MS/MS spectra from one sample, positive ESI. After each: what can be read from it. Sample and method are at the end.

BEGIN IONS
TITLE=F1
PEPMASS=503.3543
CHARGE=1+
503.3560 100 C25H52NaO8+ precursor
89.0598 11 C4H9O2+
133.0861 5
177.1125 1
87.0442 1 C4H7O2+
END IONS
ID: C25H52NaO8+; most likely C25H52O8 as [M+Na]+. No structure assigned. Likely class: Organooxygen compounds. Another ion of the same compound would help confirm this. Confidence 0.91. tR 6.7 min.

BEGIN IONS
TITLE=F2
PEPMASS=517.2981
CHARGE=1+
517.2991 100 C24H46NaO10+ precursor
459.2933 14 C22H44NaO8+ loss of C2H2O2
363.1632 14 C14H28NaO9+
305.1568 2 C12H26NaO7+
319.1370 2 C12H24NaO8+
199.1695 2 C12H23O2+
89.0597 1 C4H9O2+
460.2949 1
231.0840 1 C8H16NaO6+
345.1512 1 C14H26NaO8+
364.1668 1
87.0442 1
103.0390 1
END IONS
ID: C24H46NaO10+; most likely C24H46O10 as [M+Na]+. No structure assigned. Confidence 0.99. tR 6.1 min.
Possible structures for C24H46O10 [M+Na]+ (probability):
  CCCCCCCCCC(=O)OCCOCCOCCOCCOCCOCCOCC(=O)O, p=45%
  something else, p=55%

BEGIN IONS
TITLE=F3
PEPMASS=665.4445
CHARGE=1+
665.4460 100 C32H66NaO12+ precursor
89.0599 11 C4H9O2+
133.0862 5
73.0288 4 C3H5O2+
87.0443 3 C4H7O2+
177.1125 2
57.0704 2 C4H9+
80.0547 1
73.0652 1 C4H9O+
85.1013 1 C6H13+
124.0810 1
71.0859 1 C5H11+
102.0675 1
117.0912 1 C6H13O2+
227.1789 1 C17H23+
113.0597 1 C6H9O2+
END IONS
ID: C32H66NaO12+; most likely C32H66O12 as [M+Na]+. No structure assigned. Likely class: Organooxygen compounds. Another ion of the same compound would help confirm this. Confidence 0.91. tR 6.3 min.

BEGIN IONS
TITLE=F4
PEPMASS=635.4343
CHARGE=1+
635.4351 100 C31H64NaO11+ precursor
89.0598 84 C4H9O2+
133.0861 40
87.0442 13 C4H7O2+
177.1123 7
131.0706 3
73.0651 2
107.0704 2
END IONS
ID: C31H64NaO11+; most likely C31H64O11 as [M+Na]+. No structure assigned. Another ion of the same compound would help confirm this. Confidence 0.90. tR 6.7 min.

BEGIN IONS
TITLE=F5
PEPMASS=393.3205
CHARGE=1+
89.0599 100
227.2009 96
133.0861 48
57.0704 21 C4H9+
71.0859 17 C5H11+
85.1014 16 C6H13+
228.2043 14
239.1493 14 C10H23O6+
177.1122 6
151.0970 5 C6H15O4+
195.1231 4 C8H19O5+
107.0702 3
229.2064 3
73.0652 3
99.1169 2
87.0441 2
END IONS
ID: C21H45O6+; most likely C21H44O6 as [M+H]+. No structure assigned. Likely class: Organooxygen compounds. Confidence 0.98. tR 6.8 min.
Possible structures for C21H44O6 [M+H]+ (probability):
  2-[2-[2-[2-(2-undecoxyethoxy)ethoxy]ethoxy]ethoxy]ethanol, CCCCCCCCCCCOCCOCCOCCOCCOCCO, p=48%
  CCCCCCCC(C)CCOCCOCCOCCOCCOCCO, p=7%
  CCCCCCCCC(C)COCCOCCOCCOCCOCCO, p=5%
  CCC(C)CCCCCCCOCCOCCOCCOCCOCCO, p=3%
  something else, p=37%

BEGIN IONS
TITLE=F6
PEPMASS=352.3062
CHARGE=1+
89.0599 100
133.0862 40
335.2795 20 C18H39O5+ loss of NH3
195.1231 19 C8H19O5+
85.1015 19 C6H13+
71.0860 19 C5H11+
73.0288 16 C3H5O2+
57.0705 15 C4H9+
177.1127 9
102.0678 8
87.0443 8 C4H7O2+
107.0705 6 C4H11O3+
80.0547 6
58.0419 5
73.0652 5 C4H9O+
151.0969 4
229.2163 3
124.0811 3
END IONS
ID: C18H42NO5+; most likely C18H38O5 as [M+NH4]+. No structure assigned. Likely class: Organooxygen compounds. Confidence 0.95. tR 6.4 min.
Possible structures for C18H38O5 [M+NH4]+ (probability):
  2-[2-[2-(2-decoxyethoxy)ethoxy]ethoxy]ethanol, CCCCCCCCCCOCCOCCOCCOCCO, p=37%
  2-[2-[2-[2-(8-methylnonoxy)ethoxy]ethoxy]ethoxy]ethanol, CC(C)CCCCCCCOCCOCCOCCOCCO, p=5%
  something else, p=58%

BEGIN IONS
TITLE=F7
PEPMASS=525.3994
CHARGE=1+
89.0598 100 C4H9O2+
133.0860 40
57.0704 25 C4H9+
71.0859 20 C5H11+
85.1014 19 C6H13+
177.1123 9
73.0651 6 C4H9O+
87.0442 5 C4H7O2+
117.0911 4
99.1169 3
447.3474 3
97.1013 3
107.0704 2
END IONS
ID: Composition C27H57O9+; not identified further. Likely class: Organooxygen compounds. Confidence 0.99. tR 6.7 min.

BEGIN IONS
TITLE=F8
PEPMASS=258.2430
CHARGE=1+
230.2483 100 C14H32NO+ loss of CO
258.2430 78 C15H32NO2+ precursor
240.2325 38 C15H30NO+ loss of H2O
57.0704 16 C4H9+
72.0448 15 C3H6NO+
62.0606 13 C2H8NO+
212.2376 10 C14H30N+ loss of CH2O2
71.0859 9 C5H11+
231.2517 6
85.1014 4 C6H13+
58.0657 3
241.2360 2
86.0602 2
90.0551 2
END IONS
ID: C15H32NO2+; most likely C15H31NO2 as [M+H]+. No structure assigned. Likely class: Carboxylic acids and derivatives. Confidence 0.93. tR 6.3 min.
Possible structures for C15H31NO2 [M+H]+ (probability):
  CCCCCCCCCCCCN(C=O)CCO (in silico), p=20%
  something else, p=80%

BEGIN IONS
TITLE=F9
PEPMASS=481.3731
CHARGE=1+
89.0598 100 C4H9O2+
133.0861 44
227.2009 24 C14H27O2+
57.0704 22 C4H9+
71.0859 19 C5H11+
85.1014 18 C6H13+
177.1124 8
73.0651 4
87.0442 4
447.3465 3
99.1169 3
97.1014 2
107.0704 2
117.0912 2
END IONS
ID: C25H53O8+; most likely C25H52O8 as [M+H]+. No structure assigned. Confidence 0.97. tR 6.7 min.
Possible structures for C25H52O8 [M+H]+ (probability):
  CCCCCCCCCCCOCCOCCOCCOCCOCCOCCOCCO, p=30%
  something else, p=70%

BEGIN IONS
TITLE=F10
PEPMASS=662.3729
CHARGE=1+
89.0599 100 C4H9O2+
285.2215 86 C20H29O+
227.1799 61 C17H23+
145.1015 59 C11H13+
131.0858 48 C10H11+
133.0862 47
159.1174 45 C12H15+
267.2107 44 C20H27+
81.0702 44 C6H9+
227.2015 41 C14H27O2+
133.1013 41
185.1328 40 C14H17+
105.0702 40 C8H9+
95.0857 39 C7H11+
93.0701 38 C7H9+
79.0546 37 C6H7+
119.0857 36 C9H11+
345.2434 36 C22H33O3+
END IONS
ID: C32H56NO13+; most likely C32H52O13 as [M+NH4]+. No structure assigned. Confidence 0.91. tR 6.1 min.

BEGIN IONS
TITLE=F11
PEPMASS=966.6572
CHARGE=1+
227.2009 100 C14H27O2+
89.0598 29 C4H9O2+
133.0860 15
87.0443 8 C4H7O2+
228.2043 7
177.1124 4
57.0703 2
END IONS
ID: C46H96NO19+; most likely C46H92O19 as [M+NH4]+. No structure assigned. Confidence 0.93. tR 6.6 min.
Possible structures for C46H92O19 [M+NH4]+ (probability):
  CCCCCCCCCCCC(=O)OCCOCCOCCOCCOCCOCCOCCOCCOCCOCCOCCOCCOCCOCCOCCOCCOCCO (in silico), p=19%
  something else, p=81%

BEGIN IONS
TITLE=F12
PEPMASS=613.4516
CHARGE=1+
89.0598 100 C4H9O2+
133.0861 41
57.0704 23 C4H9+
71.0859 21 C5H11+
85.1014 19 C6H13+
177.1124 8
87.0443 8 C4H7O2+
73.0651 8 C4H9O+
117.0911 6 C6H13O2+
99.1170 3
97.1013 2
447.3473 2
END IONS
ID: Composition C31H65O11+; not identified further. Likely class: Organooxygen compounds. Confidence 0.97. tR 6.7 min.

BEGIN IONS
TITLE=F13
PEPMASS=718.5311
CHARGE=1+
89.0599 100 C4H9O2+
133.0861 45
57.0704 21 C4H9+
71.0859 19 C5H11+
85.1014 19 C6H13+
177.1125 12
87.0442 11 C4H7O2+
73.0651 8 C4H9O+
117.0911 7 C6H13O2+
99.1169 4
143.0341 3
145.0497 3
131.0704 3
155.1797 3
97.1013 3
447.3463 2
225.0072 2
END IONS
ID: C35H76NO13+; most likely C35H72O13 as [M+NH4]+. No structure assigned. Likely class: Organooxygen compounds. Confidence 0.99. tR 6.6 min.
Possible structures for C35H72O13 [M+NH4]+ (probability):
  CCCCCCCCCCCOCCOCCOCCOCCOCCOCCOCCOCCOCCOCCOCCOCCO, p=48%
  something else, p=52%

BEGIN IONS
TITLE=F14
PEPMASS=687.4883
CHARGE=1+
89.0599 100 C4H9O2+
133.0862 35
85.1014 24 C6H13+
71.0859 20 C5H11+
57.0705 18 C4H9+
87.0443 11 C4H7O2+
73.0652 9 C4H9O+
177.1125 9
117.0912 7 C6H13O2+
131.0706 3
83.0858 3
99.1171 3
90.0630 2
229.2171 2
141.1640 2
END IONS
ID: Composition C34H71O13+; not identified further. Likely class: Organooxygen compounds. Confidence 0.96. tR 6.3 min.

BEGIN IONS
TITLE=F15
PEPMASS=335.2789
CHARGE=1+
89.0598 100
133.0861 28
85.1014 26 C6H13+
71.0859 25 C5H11+
57.0704 23 C4H9+
195.1230 10 C8H19O5+
107.0704 6 C4H11O3+
151.0967 4 C6H15O4+
177.1124 4
73.0651 4
83.0858 3
335.2793 3 C18H39O5+ precursor
END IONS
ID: Composition C18H39O5+; not identified further. Likely class: Organooxygen compounds. Confidence 1.00. tR 6.3 min.

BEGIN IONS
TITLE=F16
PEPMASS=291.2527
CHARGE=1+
89.0599 100
71.0860 28 C5H11+
85.1014 27 C6H13+
57.0705 26 C4H9+
151.0968 18 C6H15O4+
133.0862 15
107.0704 5 C4H11O3+
END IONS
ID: C16H35O4+; most likely C16H34O4 as [M+H]+. No structure assigned. Confidence 0.99. tR 6.3 min.
Possible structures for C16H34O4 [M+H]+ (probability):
  2-[2-(2-decoxyethoxy)ethoxy]ethanol, CCCCCCCCCCOCCOCCOCCO, p=54%
  2-[2-(2-decan-2-yloxyethoxy)ethoxy]ethanol, CCCCCCCCC(C)OCCOCCOCCO, p=4%
  something else, p=42%

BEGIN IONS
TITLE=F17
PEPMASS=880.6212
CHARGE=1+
89.0599 100 C4H9O2+
133.0862 43
87.0442 20 C4H7O2+
85.1014 19 C6H13+
71.0859 17 C5H11+
57.0705 16 C4H9+
177.1124 11
73.0652 10 C4H9O+
117.0912 10 C6H13O2+
73.0287 8 C3H5O2+
81.0339 6 C5H5O+
131.0706 5 C6H11O3+
79.0545 4 C6H7+
447.3486 4 C28H47O4+
102.0676 3
95.0492 3
91.0545 3
113.0600 3
END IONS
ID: C42H90NO17+; most likely C42H86O17 as [M+NH4]+. No structure assigned. Likely class: Organooxygen compounds. Confidence 0.91. tR 6.2 min.
Possible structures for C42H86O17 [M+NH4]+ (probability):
  CCCCCCCCCCOCCOCCOCCOCCOCCOCCOCCOCCOCCOCCOCCOCCOCCOCCOCCOCCO, p=30%
  something else, p=70%

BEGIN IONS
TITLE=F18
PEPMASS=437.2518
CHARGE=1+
437.2518 100 C22H38NaO7+ precursor
377.2309 59 C20H34NaO5+ loss of C2H4O2
199.1695 38 C12H23O2+
317.2094 32 C18H30NaO3+
95.0857 13 C7H11+
135.1170 9 C10H15+
81.0701 9 C6H9+
109.1014 7 C8H13+
217.1958 7 C16H25+
257.1889 7 C16H26NaO+
121.1015 7 C9H13+
89.0598 7 C4H9O2+
378.2345 6
147.1172 5 C11H15+
161.1325 5 C12H17+
93.0700 5 C7H9+
175.1481 5 C13H19+
67.0547 4 C5H7+
END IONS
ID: C22H38NaO7+; most likely C22H38O7 as [M+Na]+. No structure assigned. Confidence 0.96. tR 6.1 min.

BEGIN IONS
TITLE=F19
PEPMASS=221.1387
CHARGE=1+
89.0599 100 C4H9O2+
73.0288 80 C3H5O2+
133.0862 28
80.0547 23
58.0419 19
102.0676 9
87.0442 7 C4H7O2+
71.0495 4 C4H7O+
177.1123 3
73.0652 3 C4H9O+
107.0706 3
115.0756 2 C6H11O2+
74.0322 2
95.0855 2
END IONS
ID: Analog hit: 2-[2-(2-Propoxyethoxy)ethoxy]ethanol | CCCOCCOCCOCCO | [M+H]+ | delta +27.9949 | +CO. (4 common, 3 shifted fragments) Formula C10H20O5, [M+H]+. The formula is firmer than the structure. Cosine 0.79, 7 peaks. tR 6.4 min.

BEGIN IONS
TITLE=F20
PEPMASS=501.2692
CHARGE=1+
201.1640 100 C15H21+
145.1015 48 C11H13+
95.0857 32 C7H11+
159.1171 24 C12H15+
131.0858 23 C10H11+
107.0857 22 C8H11+
117.0701 20 C9H9+
119.0857 16 C9H11+
93.0701 12 C7H9+
81.0702 12 C6H9+
91.0543 11 C7H7+
105.0700 10 C8H9+
69.0703 10 C5H9+
133.1014 9
67.0547 9 C5H7+
173.1330 9 C13H17+
89.0599 9 C4H9O2+
79.0545 8 C6H7+
END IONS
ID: C25H41O10+; most likely C25H40O10 as [M+H]+. No structure assigned. Confidence 0.80. tR 6.1 min.

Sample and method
Acquired on: Q Exactive
Run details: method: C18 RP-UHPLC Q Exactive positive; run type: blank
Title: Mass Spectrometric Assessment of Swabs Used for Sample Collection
Tags: Swab, metabolomics, GNPS, feces
MassIVE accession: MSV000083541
